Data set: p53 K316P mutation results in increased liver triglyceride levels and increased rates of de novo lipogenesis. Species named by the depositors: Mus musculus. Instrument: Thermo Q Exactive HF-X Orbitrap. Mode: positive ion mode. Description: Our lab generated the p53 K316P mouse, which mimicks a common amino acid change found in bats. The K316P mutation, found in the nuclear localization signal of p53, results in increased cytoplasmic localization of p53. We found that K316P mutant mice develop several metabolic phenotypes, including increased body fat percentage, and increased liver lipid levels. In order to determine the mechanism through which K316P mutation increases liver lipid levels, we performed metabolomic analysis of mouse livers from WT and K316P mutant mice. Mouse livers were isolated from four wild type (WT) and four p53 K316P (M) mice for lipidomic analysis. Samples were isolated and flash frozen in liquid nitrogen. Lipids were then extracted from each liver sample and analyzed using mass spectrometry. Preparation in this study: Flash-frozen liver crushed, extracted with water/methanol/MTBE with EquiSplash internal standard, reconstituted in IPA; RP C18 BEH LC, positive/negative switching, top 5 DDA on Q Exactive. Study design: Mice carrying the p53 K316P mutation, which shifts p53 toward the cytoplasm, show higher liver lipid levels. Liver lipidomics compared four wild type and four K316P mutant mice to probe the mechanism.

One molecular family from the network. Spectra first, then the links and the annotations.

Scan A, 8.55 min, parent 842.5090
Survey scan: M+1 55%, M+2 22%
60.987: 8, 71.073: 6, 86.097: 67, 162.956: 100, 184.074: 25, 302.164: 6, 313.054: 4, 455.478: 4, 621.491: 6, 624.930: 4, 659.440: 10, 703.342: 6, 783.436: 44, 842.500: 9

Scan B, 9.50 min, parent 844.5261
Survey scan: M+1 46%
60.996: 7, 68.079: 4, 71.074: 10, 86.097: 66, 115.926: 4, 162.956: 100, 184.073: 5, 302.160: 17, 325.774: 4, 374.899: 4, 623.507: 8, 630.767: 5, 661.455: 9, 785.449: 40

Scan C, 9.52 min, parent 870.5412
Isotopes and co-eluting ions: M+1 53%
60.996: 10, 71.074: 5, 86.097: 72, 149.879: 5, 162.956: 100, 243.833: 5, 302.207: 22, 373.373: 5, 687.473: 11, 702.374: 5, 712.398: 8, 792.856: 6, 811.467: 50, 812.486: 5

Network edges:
B = A +H2 (2.017)
C = B +C2H2 (26.015)

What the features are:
B: [M+K]+ of PC 38:6, C46H80NO8P. This ion alone may not settle the call.
A: [M+K]+ of PC 38:7, C46H78NO8P. This ion alone may not settle the call.
C: [M+K]+ of PC 40:7, C48H82NO8P. This ion alone may not settle the call.
